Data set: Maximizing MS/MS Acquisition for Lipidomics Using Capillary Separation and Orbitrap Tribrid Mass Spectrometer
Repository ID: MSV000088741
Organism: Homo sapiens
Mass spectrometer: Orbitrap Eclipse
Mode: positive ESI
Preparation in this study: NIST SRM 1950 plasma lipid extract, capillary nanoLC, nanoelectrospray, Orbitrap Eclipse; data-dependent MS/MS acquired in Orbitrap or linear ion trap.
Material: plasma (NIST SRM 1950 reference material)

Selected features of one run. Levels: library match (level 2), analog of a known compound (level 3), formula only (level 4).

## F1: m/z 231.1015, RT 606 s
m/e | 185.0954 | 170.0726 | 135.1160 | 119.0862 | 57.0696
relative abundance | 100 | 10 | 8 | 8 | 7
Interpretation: Ion C14H15O3+, likely [M+H]+ of C14H14O3; structure open.
Peaks: 57.0696 C4H9+; 119.0862 C9H11+; 185.0954 C13H13O+ (loss of CH2O2)

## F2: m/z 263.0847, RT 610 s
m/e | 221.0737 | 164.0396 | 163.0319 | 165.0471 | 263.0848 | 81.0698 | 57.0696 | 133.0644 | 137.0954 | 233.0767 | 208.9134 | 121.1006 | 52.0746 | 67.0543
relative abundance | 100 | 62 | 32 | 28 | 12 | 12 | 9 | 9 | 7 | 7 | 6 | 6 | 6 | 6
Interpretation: Ion C13H15N2O2S+, likely [M+H]+ of C13H14N2O2S; structure open.
Peaks: 57.0696 C4H9+; 67.0543 C5H7+; 81.0698 C6H9+; 121.1006 C9H13+; 133.0644 C9H9O+; 137.0954 C9H13O+; 163.0319 C8H7N2S+; 164.0396 C8H8N2S+•; 165.0471 C8H9N2S+ (loss of C5H6O2); 221.0737 C11H13N2OS+ (loss of C2H2O); 263.0848 C13H15N2O2S+ (precursor)

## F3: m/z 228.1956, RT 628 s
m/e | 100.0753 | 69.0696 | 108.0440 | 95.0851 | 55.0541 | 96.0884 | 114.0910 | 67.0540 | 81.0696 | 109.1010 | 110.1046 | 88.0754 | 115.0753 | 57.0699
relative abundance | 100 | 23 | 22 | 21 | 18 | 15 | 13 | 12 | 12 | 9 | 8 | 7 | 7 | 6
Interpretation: The ion is C13H26NO2+.
Peaks: 55.0541 C4H7+; 57.0699 C4H9+; 67.0540 C5H7+; 69.0696 C5H9+; 81.0696 C6H9+; 88.0754 C4H10NO+; 95.0851 C7H11+; 100.0753 C5H10NO+; 109.1010 C8H13+; 114.0910 C6H12NO+; 115.0753 C6H11O2+

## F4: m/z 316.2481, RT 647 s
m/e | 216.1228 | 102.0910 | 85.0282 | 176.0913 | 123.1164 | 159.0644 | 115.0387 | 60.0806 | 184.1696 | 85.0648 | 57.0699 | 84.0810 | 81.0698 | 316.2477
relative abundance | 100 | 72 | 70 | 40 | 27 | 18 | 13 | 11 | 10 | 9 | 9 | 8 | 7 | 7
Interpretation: The ion is C17H34NO4+. Class: Fatty Acyls.
Peaks: 57.0699 C4H9+; 60.0806 C3H10N+; 81.0698 C6H9+; 84.0810 C5H10N+; 85.0282 C4H5O2+; 85.0648 C5H9O+; 102.0910 C5H12NO+; 115.0387 C5H7O3+; 123.1164 C9H15+; 159.0644 C7H11O4+; 176.0913 C7H14NO4+; 184.1696 C11H22NO+; 216.1228 C10H18NO4+; 316.2477 C17H34NO4+ (precursor)

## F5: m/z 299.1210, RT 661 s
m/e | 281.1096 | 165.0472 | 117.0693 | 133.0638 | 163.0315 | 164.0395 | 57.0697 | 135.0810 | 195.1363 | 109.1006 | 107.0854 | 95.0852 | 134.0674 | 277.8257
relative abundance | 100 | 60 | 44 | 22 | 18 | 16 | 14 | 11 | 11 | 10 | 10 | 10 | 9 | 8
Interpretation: Ion C17H19N2OS+, likely [M+H]+ of C17H18N2OS; structure open. Class: Benzimidazoles.
Peaks: 57.0697 C4H9+; 95.0852 C7H11+; 107.0854 C8H11+; 109.1006 C8H13+; 117.0693 C9H9+; 133.0638 C9H9O+; 135.0810 C9H11O+; 163.0315 C8H7N2S+; 164.0395 C8H8N2S+•; 165.0472 C8H9N2S+; 281.1096 C17H17N2S+ (loss of H2O)
Ranked candidates for C17H18N2OS [M+H]+: 0.23 Cc1ccc2nc(SCC(C)(O)c3ccccc3)[nH]c2c1; 0.77 not listed

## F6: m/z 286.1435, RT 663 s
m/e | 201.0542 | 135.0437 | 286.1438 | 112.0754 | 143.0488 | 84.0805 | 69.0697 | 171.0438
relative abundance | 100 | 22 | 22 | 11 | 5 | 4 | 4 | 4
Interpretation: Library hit: Piperine; C17H19NO3; [M+H]+; O=C(C=CC=Cc1ccc2c(c1)OCO2)N1CCCCC1. Stereochemistry is not determined. Class: Alkaloids and derivatives.
Peaks: 69.0697 C5H9+; 84.0805 C5H10N+ tetrahydropyridinium (piperidine type); 112.0754 C6H10NO+ (piece *C(=O)N1CCCCC1); 135.0437 C8H7O2+; 143.0488 C10H7O+; 171.0438 C11H7O2+; 201.0542 C12H9O3+ (piece *C(=O)C=CC=Cc1ccc2c(c1)OCO2); 286.1438 C17H20NO3+ (precursor)

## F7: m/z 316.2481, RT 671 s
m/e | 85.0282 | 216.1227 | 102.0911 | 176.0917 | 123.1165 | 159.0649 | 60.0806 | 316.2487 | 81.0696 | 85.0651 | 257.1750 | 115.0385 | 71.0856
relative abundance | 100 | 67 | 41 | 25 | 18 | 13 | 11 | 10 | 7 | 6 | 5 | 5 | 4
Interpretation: Fragments are those of a acylcarnitine. Mass fits CAR 10:0, C17H33NO4, as [M+H]+. The spectrum gives chain length, not branching or attachment site.
Peaks: 60.0806 C3H10N+; 71.0856 C5H11+; 81.0696 C6H9+; 85.0282 C4H5O2+; 85.0651 C5H9O+; 102.0911 C5H12NO+; 115.0385 C5H7O3+; 123.1165 C9H15+; 159.0649 C7H11O4+; 176.0917 C7H14NO4+; 216.1227 C10H18NO4+; 316.2487 C17H34NO4+ (precursor)

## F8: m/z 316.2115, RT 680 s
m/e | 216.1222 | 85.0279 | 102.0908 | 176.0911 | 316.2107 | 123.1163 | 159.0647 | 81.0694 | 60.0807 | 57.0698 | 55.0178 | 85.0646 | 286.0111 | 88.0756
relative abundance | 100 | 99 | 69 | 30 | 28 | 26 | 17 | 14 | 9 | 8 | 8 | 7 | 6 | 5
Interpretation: acylcarnitine; CAR 9:1;O; C16H29NO5; [M+H]+. The places of the oxygens and of any double bond are not determined.
Peaks: 55.0178 C3H3O+; 57.0698 C4H9+; 60.0807 C3H10N+; 81.0694 C6H9+; 85.0279 C4H5O2+; 85.0646 C5H9O+; 88.0756 C4H10NO+; 102.0908 C5H12NO+; 123.1163 C9H15+; 159.0647 C7H11O4+; 176.0911 C7H14NO4+; 216.1222 C10H18NO4+; 316.2107 C16H30NO5+ (precursor)

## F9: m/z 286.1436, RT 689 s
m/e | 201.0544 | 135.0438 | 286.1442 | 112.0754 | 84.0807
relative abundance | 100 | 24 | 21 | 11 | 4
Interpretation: Level 2: Piperine | C17H19NO3 | [M+H]+ | O=C(C=CC=Cc1ccc2c(c1)OCO2)N1CCCCC1. Belongs to Alkaloids and derivatives.
Peaks: 84.0807 C5H10N+ tetrahydropyridinium (piperidine type); 112.0754 C6H10NO+ (piece *C(=O)N1CCCCC1); 135.0438 C8H7O2+; 201.0544 C12H9O3+ (piece *C(=O)C=CC=Cc1ccc2c(c1)OCO2); 286.1442 C17H20NO3+ (precursor)

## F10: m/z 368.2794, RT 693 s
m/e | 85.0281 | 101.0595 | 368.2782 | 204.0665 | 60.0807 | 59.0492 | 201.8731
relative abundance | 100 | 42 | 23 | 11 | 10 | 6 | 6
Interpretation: The ion is C21H38NO4+. Class: Fatty Acyls.
Peaks: 59.0492 C3H7O+; 60.0807 C3H10N+; 85.0281 C4H5O2+; 101.0595 C5H9O2+; 368.2782 C21H38NO4+ (precursor)

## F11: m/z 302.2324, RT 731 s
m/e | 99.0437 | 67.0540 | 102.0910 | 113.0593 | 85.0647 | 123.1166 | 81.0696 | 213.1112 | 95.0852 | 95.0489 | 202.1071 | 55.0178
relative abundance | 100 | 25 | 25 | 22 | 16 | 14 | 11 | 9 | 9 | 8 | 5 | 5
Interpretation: The ion is C16H32NO4+.
Peaks: 55.0178 C3H3O+; 67.0540 C5H7+; 81.0696 C6H9+; 85.0647 C5H9O+; 95.0489 C6H7O+; 95.0852 C7H11+; 99.0437 C5H7O2+; 113.0593 C6H9O2+; 123.1166 C9H15+; 202.1071 C9H16NO4+

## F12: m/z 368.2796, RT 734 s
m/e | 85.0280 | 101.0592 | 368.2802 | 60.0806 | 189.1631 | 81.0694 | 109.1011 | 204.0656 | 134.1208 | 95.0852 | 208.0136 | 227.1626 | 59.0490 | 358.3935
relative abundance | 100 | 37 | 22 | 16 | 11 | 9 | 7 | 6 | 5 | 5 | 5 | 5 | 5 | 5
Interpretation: The ion is C21H38NO4+. Class: Fatty Acyls.
Peaks: 59.0490 C3H7O+; 60.0806 C3H10N+; 81.0694 C6H9+; 85.0280 C4H5O2+; 95.0852 C7H11+; 101.0592 C5H9O2+; 109.1011 C8H13+; 189.1631 C14H21+; 227.1626 C13H23O3+; 368.2802 C21H38NO4+ (precursor)

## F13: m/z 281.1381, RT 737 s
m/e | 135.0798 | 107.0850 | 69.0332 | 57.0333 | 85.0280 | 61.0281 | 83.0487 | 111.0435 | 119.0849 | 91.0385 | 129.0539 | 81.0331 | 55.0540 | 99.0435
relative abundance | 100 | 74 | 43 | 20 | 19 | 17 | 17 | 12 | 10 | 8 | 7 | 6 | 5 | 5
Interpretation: The ion is C15H21O5+.
Peaks: 55.0540 C4H7+; 57.0333 C3H5O+; 61.0281 C2H5O2+; 69.0332 C4H5O+; 81.0331 C5H5O+; 83.0487 C5H7O+; 85.0280 C4H5O2+; 91.0385 C3H7O3+; 99.0435 C5H7O2+; 107.0850 C8H11+; 111.0435 C6H7O2+; 119.0849 C9H11+; 129.0539 C6H9O3+; 135.0798 C9H11O+
Ranked candidates for C15H22O6 [M+H-H2O]+: 0.27 Cc1ccc(C2OC(CO)C(O)C(C(O)CO)O2)cc1C; 0.09 Cc1ccc(C2OCC(O)C(C(O)C(O)CO)O2)cc1C; 0.07 Cc1ccc(C2OCC(O)C(C(O)C(O)CO)O2)c(C)c1; 0.57 not listed

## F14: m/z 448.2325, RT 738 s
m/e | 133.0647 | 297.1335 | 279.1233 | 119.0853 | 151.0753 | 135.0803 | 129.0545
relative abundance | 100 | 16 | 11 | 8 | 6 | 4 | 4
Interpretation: Ion C24H34NO7+, likely [M+NH4]+ of C24H30O7; structure open.
Peaks: 119.0853 C9H11+; 129.0545 C6H9O3+; 133.0647 C9H9O+; 135.0803 C9H11O+; 151.0753 C9H11O2+; 297.1335 C15H21O6+

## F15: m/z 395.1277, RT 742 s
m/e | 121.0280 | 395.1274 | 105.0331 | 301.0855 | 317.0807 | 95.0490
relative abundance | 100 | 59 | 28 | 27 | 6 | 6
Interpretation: Ion C26H19O4+, likely [M+H]+ of C26H18O4; structure open. Class: Benzene and substituted derivatives.
Peaks: 95.0490 C6H7O+; 105.0331 C7H5O+; 121.0280 C7H5O2+; 301.0855 C20H13O3+ (loss of C6H6O); 317.0807 C20H13O4+ (loss of C6H6); 395.1274 C26H19O4+ (precursor)
Ranked candidates for C26H18O4 [M+H]+: 0.46 [4-[4-(4-hydroxybenzoyl)phenoxy]phenyl]-phenylmethanone, O=C(c1ccccc1)c1ccc(Oc2ccc(C(=O)c3ccc(O)cc3)cc2)cc1; 0.04 [4-(2-benzoylphenoxy)phenyl]-(4-hydroxyphenyl)methanone, O=C(c1ccc(O)cc1)c1ccc(Oc2ccccc2C(=O)c2ccccc2)cc1; 0.50 not listed

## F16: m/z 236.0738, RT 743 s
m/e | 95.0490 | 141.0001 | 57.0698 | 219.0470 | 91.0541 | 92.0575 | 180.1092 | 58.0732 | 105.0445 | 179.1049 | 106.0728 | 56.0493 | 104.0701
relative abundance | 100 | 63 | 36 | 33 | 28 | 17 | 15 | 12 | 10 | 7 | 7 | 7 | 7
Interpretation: The ion is C12H14NO2S+. Class: Benzene and substituted derivatives.
Peaks: 57.0698 C4H9+; 91.0541 C7H7+; 95.0490 C6H7O+; 141.0001 C6H5O2S+ (loss of C6H9N); 219.0470 C12H11O2S+ (loss of NH3)

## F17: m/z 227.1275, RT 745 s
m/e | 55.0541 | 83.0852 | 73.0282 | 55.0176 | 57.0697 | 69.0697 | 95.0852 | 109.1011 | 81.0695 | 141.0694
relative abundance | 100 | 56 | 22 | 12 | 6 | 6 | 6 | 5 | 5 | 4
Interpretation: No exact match. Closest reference: Azelaic acid, O=C(O)CCCCCCCC(=O)O ([M+H-H2O]+ 171.1016), shifted by +56.0262 (+C3H4O). (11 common, 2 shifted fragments) That gives C12H19O4+. The link is tentative.
Peaks: 55.0176 C3H3O+; 55.0541 C4H7+; 69.0697 C5H9+; 81.0695 C6H9+; 83.0852 C6H11+; 95.0852 C7H11+

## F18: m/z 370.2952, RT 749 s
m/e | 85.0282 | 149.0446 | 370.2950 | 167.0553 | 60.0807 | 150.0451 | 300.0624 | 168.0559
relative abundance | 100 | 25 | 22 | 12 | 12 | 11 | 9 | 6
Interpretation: Level 3: CAR 14:1 | C21H39NO4 | [M+H]+. Double-bond position and branching are not determined.
Peaks: 60.0807 C3H10N+; 85.0282 C4H5O2+; 370.2950 C21H40NO4+ (precursor)

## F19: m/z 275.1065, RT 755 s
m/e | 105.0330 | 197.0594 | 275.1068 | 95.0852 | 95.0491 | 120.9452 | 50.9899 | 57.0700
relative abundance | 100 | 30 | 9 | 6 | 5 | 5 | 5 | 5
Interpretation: Ion C19H15O2+, likely [M+H]+ of C19H14O2; structure open. Class: Benzene and substituted derivatives.
Peaks: 95.0491 C6H7O+; 105.0330 C7H5O+; 197.0594 C13H9O2+ (loss of C6H6); 275.1068 C19H15O2+ (precursor)
Ranked candidates for C19H14O2 [M+H]+: 0.19 4-Phenoxybenzophenone, O=C(c1ccccc1)c1ccc(Oc2ccccc2)cc1; 0.11 [4-(4-hydroxyphenyl)phenyl]-phenylmethanone, O=C(c1ccccc1)c1ccc(-c2ccc(O)cc2)cc1; 0.70 not listed

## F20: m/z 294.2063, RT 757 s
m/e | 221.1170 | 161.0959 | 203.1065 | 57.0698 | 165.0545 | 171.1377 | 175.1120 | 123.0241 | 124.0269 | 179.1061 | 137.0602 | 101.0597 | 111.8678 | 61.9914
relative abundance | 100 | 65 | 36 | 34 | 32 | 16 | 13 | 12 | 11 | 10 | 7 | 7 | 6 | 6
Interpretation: The ion is C17H28NO3+.
Peaks: 57.0698 C4H9+; 101.0597 C5H9O2+; 137.0602 C8H9O2+; 161.0959 C11H13O+; 165.0545 C9H9O3+; 171.1377 C10H19O2+; 175.1120 C12H15O+; 179.1061 C11H15O2+; 221.1170 C13H17O3+ (loss of C4H11N)

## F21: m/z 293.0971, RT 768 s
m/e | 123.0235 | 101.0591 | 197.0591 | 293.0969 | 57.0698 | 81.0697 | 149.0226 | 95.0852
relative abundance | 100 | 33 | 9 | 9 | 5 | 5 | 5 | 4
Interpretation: Ion C19H14FO2+, likely [M+H]+ of C19H13FO2; structure open. Class: Benzene and substituted derivatives.
Peaks: 197.0591 C13H9O2+ (loss of C6H5F); 293.0969 C19H14FO2+ (precursor)
Ranked candidates for C19H13FO2 [M+H]+: 0.13 (2-fluorophenyl)-(4-phenoxyphenyl)methanone, O=C(c1ccc(Oc2ccccc2)cc1)c1ccccc1F; 0.05 (4-fluorophenyl)-(4-phenoxyphenyl)methanone, O=C(c1ccc(F)cc1)c1ccc(Oc2ccccc2)cc1; 0.82 not listed

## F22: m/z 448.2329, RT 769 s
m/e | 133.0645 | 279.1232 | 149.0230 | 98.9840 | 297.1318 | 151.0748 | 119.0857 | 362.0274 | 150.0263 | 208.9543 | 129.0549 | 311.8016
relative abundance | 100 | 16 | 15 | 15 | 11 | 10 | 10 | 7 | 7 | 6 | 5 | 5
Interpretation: Ion C24H34NO7+, likely [M+NH4]+ of C24H30O7; structure open.
Peaks: 119.0857 C9H11+; 129.0549 C6H9O3+; 133.0645 C9H9O+; 149.0230 C8H5O3+; 151.0748 C9H11O2+; 297.1318 C15H21O6+

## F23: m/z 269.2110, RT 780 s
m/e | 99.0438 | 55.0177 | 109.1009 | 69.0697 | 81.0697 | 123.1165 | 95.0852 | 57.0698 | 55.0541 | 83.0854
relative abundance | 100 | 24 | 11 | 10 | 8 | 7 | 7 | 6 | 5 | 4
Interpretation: The ion is C16H29O3+.
Peaks: 55.0177 C3H3O+; 55.0541 C4H7+; 57.0698 C4H9+; 69.0697 C5H9+; 81.0697 C6H9+; 83.0854 C6H11+; 95.0852 C7H11+; 99.0438 C5H7O2+; 109.1009 C8H13+; 123.1165 C9H15+

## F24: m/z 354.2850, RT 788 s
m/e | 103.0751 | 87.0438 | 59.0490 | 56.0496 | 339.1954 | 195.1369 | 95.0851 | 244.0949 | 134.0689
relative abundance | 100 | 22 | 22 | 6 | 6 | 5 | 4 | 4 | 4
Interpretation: Ion C17H40NO6+, likely [M+NH4]+ of C17H36O6; structure open. Class: Organooxygen compounds.
Peaks: 59.0490 C3H7O+; 87.0438 C4H7O2+; 95.0851 C7H11+; 103.0751 C5H11O2+
Ranked candidates for C17H36O6 [M+NH4]+: 0.37 CCCCOCCOCCOCOCCOCCOCCCC; 0.63 not listed

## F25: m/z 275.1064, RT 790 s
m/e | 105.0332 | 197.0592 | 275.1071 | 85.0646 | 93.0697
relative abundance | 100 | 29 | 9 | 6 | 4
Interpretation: The ion is C19H15O2+. Class: Benzene and substituted derivatives.
Peaks: 93.0697 C7H9+; 105.0332 C7H5O+; 197.0592 C13H9O2+ (loss of C6H6); 275.1071 C19H15O2+ (precursor)

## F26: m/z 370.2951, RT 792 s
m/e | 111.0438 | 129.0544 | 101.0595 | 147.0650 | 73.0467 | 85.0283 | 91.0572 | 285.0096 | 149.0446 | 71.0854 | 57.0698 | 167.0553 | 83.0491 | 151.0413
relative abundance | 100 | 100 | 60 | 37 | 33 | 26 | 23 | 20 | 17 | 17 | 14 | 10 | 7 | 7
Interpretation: Ion C21H40NO4+, likely [M+NH4]+ of C21H36O4; structure open. Class: Fatty Acyls.
Peaks: 57.0698 C4H9+; 71.0854 C5H11+; 83.0491 C5H7O+; 85.0283 C4H5O2+; 101.0595 C5H9O2+; 111.0438 C6H7O2+; 129.0544 C6H9O3+; 147.0650 C6H11O4+

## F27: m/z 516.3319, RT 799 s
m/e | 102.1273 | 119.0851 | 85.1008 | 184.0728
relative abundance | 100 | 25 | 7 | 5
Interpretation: The ion is best explained as C30H46NO6+.
Peaks: 85.1008 C6H13+; 102.1273 C6H16N+; 119.0851 C9H11+

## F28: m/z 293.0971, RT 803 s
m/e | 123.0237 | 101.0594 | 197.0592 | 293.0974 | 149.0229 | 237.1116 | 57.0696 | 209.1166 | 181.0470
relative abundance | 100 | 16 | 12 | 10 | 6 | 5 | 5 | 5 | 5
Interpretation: Ion C19H14FO2+, likely [M+H]+ of C19H13FO2; structure open. Class: Benzene and substituted derivatives.
Peaks: 123.0237 C7H4FO+; 197.0592 C13H9O2+ (loss of C6H5F); 293.0974 C19H14FO2+ (precursor)
Ranked candidates for C19H13FO2 [M+H]+: 0.13 (2-fluorophenyl)-(4-phenoxyphenyl)methanone, O=C(c1ccc(Oc2ccccc2)cc1)c1ccccc1F; 0.05 (4-fluorophenyl)-(4-phenoxyphenyl)methanone, O=C(c1ccc(F)cc1)c1ccc(Oc2ccccc2)cc1; 0.82 not listed

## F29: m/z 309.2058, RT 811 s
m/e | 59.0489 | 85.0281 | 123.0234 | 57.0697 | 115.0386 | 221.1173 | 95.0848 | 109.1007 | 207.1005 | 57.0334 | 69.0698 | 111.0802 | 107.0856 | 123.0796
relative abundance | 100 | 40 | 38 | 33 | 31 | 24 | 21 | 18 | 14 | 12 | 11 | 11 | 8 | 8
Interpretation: The ion is C18H29O4+.
Peaks: 57.0334 C3H5O+; 57.0697 C4H9+; 59.0489 C3H7O+; 69.0698 C5H9+; 85.0281 C4H5O2+; 95.0848 C7H11+; 107.0856 C8H11+; 109.1007 C8H13+; 111.0802 C7H11O+; 115.0386 C5H7O3+; 123.0796 C8H11O+; 207.1005 C12H15O3+; 221.1173 C13H17O3+ (loss of C5H12O)

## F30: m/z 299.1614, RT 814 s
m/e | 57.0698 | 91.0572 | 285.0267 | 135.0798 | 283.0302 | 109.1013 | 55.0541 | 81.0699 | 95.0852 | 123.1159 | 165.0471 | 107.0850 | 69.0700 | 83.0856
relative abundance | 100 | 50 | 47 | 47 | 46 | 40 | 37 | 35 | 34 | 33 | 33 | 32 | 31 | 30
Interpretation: The ion is C17H24NaO3+. Another ion of the same compound would help confirm this.
Peaks: 55.0541 C4H7+; 57.0698 C4H9+; 69.0700 C5H9+; 81.0699 C6H9+; 83.0856 C6H11+; 95.0852 C7H11+; 107.0850 C8H11+; 109.1013 C8H13+; 123.1159 C9H15+; 135.0798 C9H11O+
